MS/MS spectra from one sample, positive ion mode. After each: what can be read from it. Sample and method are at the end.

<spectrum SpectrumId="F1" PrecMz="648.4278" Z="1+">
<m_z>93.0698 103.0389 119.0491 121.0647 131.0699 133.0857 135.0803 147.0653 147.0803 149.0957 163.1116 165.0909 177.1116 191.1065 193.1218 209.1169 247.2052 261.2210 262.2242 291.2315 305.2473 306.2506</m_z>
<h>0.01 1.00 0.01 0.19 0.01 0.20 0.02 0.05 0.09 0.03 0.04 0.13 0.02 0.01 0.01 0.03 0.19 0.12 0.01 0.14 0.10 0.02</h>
<assignment>"" "C4H7O3+" "" "C8H9O+" "" "C6H13O3+" "" "C6H11O4+" "C10H11O+" "" "C11H15O+" "C10H13O2+" "" "" "" "" "C17H27O+" "C18H29O+" "" "C19H31O2+" "C20H33O2+" ""</assignment>
</spectrum>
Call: C33H62NO11+; most likely C33H58O11 as [M+NH4]+. No structure assigned. It comes off at 952 s.
Chance of each structure for C33H58O11 [M+NH4]+: CCCCCCCCCc1ccc(OCCOCCOCCOCCOCCOCCOCCOCCOCC(=O)O)cc1 (in silico), p=19%; CCC(C)CCC(CC)c1ccc(OCCOCCOCCOCCOCCOCCOCCOCCOCC(=O)O)cc1, p=5%; none of these, p=76%

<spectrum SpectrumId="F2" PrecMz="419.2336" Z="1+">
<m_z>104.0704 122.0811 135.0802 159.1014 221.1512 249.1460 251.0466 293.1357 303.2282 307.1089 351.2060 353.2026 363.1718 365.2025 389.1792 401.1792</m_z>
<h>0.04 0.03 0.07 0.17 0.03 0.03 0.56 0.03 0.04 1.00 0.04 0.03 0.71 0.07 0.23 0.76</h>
<assignment>"" "" "C9H11O+" "" "" "" "C12H12O4P+ loss of C12H24" "" "" "C16H20O4P+ loss of C8H16" "" "" "C20H28O4P+ loss of C4H8" "" "" ""</assignment>
</spectrum>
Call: Ion formula C24H36O4P+; adduct and structure open. Class: Organic phosphoric acids and derivatives. May be an in-source fragment. It comes off at 959 s.

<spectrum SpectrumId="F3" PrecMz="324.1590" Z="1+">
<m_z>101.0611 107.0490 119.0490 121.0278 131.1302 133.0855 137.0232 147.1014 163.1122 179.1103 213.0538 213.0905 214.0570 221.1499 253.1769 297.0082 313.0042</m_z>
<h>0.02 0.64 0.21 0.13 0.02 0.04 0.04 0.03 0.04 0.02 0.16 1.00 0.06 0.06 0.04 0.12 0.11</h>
<assignment>"" "C7H7O+" "C8H7O+" "C7H5O2+" "" "" "C7H5O3+ loss of C13H17N" "" "" "" "C13H9O3+ loss of C7H13N" "C14H13O2+ loss of C6H9NO" "" "" "" "" ""</assignment>
</spectrum>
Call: C20H22NO3+; most likely C20H18O3 as [M+NH4]+. No structure assigned. It comes off at 515 s.

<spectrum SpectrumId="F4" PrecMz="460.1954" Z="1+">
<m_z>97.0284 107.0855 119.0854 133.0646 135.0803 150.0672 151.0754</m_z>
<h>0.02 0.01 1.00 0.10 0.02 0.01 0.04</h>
<assignment>"" "" "C9H11+" "C9H9O+" "" "" "C9H11O2+"</assignment>
</spectrum>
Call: Level 4: C24H26O8 | [M+NH4]+. It comes off at 744 s.

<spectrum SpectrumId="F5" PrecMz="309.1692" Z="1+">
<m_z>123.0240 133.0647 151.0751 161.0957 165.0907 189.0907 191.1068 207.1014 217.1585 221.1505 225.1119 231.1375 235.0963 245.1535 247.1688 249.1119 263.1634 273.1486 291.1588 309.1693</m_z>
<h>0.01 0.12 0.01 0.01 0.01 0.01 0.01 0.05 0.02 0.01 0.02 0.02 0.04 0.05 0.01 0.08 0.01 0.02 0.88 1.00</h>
<assignment>"" "C9H9O+ loss of C8H16O4" "C9H11O2+ loss of C8H14O3" "C11H13O+ loss of C6H12O4" "C10H13O2+ loss of C7H12O3" "" "C12H15O2+ loss of C5H10O3" "C12H15O3+ loss of C5H10O2" "" "" "" "" "C13H15O4+ loss of C4H10O" "" "" "C14H17O4+ loss of C3H8O" "C16H23O3+ loss of CH2O2" "C17H21O3+ loss of 2 H2O" "C17H23O4+ loss of H2O" "C17H25O5+ precursor"</assignment>
</spectrum>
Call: Level 3: related to the [M+H]+ ion of 4-O-methylolivetolcarboxylic acid, CCCCCc1cc(OC)cc(O)c1C(=O)O, with +C4H6O (+70.0419 Da). That gives C17H24O5 ([M+H]+). The link is tentative. It comes off at 524 s.

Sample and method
Source: Homo sapiens
Mass spectrometer: LTQ Orbitrap Velos
Preparation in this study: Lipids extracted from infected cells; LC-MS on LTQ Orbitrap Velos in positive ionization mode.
Material: cells
Treatment: mock infection
Strain: 2B4
Method: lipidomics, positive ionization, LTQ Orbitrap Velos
Time: 60 h post-infection
Dose: MOI 5
Project: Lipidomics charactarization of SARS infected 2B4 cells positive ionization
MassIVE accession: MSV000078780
